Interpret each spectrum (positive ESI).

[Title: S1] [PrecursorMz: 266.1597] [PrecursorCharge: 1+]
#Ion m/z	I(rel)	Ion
56.0500	7
58.0657	2
72.0810	2
74.0604	100
84.0448	3
84.9601	2
86.0966	12
91.0546	2
95.0492	2
113.9640	3
116.0704	2
120.0809	41
122.0715	5
132.0808	2
136.0761	2
149.0603	2
152.0571	7
166.0865	57	C9H12NO2+
203.1180	2
221.1291	8
248.1286	2
249.1242	6
$$$$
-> The ion is C11H24NO6+. Confidence 0.95. tR 54 s.

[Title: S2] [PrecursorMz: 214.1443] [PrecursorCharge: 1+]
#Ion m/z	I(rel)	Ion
70.0655	30	C4H8N+
72.0812	50	C4H10N+
81.0338	18	C5H5O+
82.0655	12	C5H8N+
84.9598	22
86.0966	100	C5H12N+
88.0762	10	C4H10NO+
95.0494	21	C6H7O+
116.0712	13	C5H10NO2+ (loss of C6H10O)
133.1018	15	C10H13+ (loss of CH7NO3)
140.0711	16	C7H10NO2+ (loss of C4H10O)
141.0552	21	C7H9O3+ (loss of C4H11N)
149.9410	17
156.1024	11	C8H14NO2+ (loss of C3H6O)
172.9426	22
176.9385	6
187.0287	15
190.9528	19
195.9598	13
196.0986	13
196.1342	13	C11H18NO2+ (loss of H2O)
214.1450	27	C11H20NO3+ (precursor)
$$$$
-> The ion is C11H20NO3+. Confidence 0.98. tR 48 s.

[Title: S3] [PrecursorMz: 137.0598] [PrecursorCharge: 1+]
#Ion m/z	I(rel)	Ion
55.0184	8	C3H3O+ (loss of C5H6O)
55.9350	8
56.9653	7
67.0546	15	C5H7+ (loss of C3H2O2)
79.0545	59	C6H7+ (loss of C2H2O2)
81.0337	100	C5H5O+ (loss of C3H4O)
81.0701	50	C6H9+ (loss of C2O2)
82.0372	2
82.0736	2
91.0543	29	C7H7+ (loss of CH2O2)
93.0702	4	C7H9+ (loss of CO2)
95.0491	9	C6H7O+ (loss of C2H2O)
105.0702	8
109.0649	39	C7H9O+ (loss of CO)
109.1015	2
110.0603	4
110.0678	2
114.9712	12
119.0490	12	C8H7O+ (loss of H2O)
119.9878	2
128.9509	15
137.0600	40	C8H9O2+ (precursor)
$$$$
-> The ion is C8H9O2+. Confidence 1.00. tR 54 s.

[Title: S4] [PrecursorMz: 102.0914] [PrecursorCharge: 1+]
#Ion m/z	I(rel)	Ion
55.0548	3	C4H7+ (loss of CH5NO)
56.9653	18
57.0340	1
57.0704	30	C4H9+ (loss of CH3NO)
58.0657	1
58.0738	1
59.0496	1
59.0609	5
60.0449	22	C2H6NO+ (loss of C3H6)
61.0401	1
67.0547	1
70.0129	2
71.0294	1
73.0525	1
74.0968	1
79.0181	9
84.0810	4	C5H10N+ (loss of H2O)
84.9599	5
85.0285	1
85.0650	7	C5H9O+ (loss of NH3)
88.0233	5
102.0915	100	C5H12NO+ (precursor)
$$$$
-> The ion is C5H12NO+. Confidence 1.00. tR 46 s.

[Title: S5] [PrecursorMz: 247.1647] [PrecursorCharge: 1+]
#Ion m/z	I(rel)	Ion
56.0499	7	C3H6N+
69.0702	5	C5H9+
70.0655	5	C4H8N+
72.0811	10	C4H10N+
74.0603	6	C3H8NO+
81.0337	5	C5H5O+
84.9599	4
86.0966	100	C5H12N+
87.1000	3
88.0394	3
104.0530	9
109.0650	3
116.0707	24	C5H10NO2+
132.1019	5	C6H14NO2+
134.0813	48	C5H12NO3+
137.0595	6	C8H9O2+
144.0657	5	C6H10NO3+
155.0706	4	C8H11O3+ (loss of C3H12N2O)
187.1076	3
224.9333	4
229.1557	3
247.1668	4	C11H23N2O4+ (precursor)
$$$$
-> C11H23N2O4+; most likely C11H22N2O4 as [M+H]+. No structure assigned. Class: Carboxylic acids and derivatives. Confidence 0.96. tR 53 s.

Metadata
Source given for the study: environmental samples
Mass spectrometer: Q Exactive
Preparation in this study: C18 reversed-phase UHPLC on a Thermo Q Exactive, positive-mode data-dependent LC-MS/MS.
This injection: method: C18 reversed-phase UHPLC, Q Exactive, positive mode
Project: EMP 500 Metabolomics
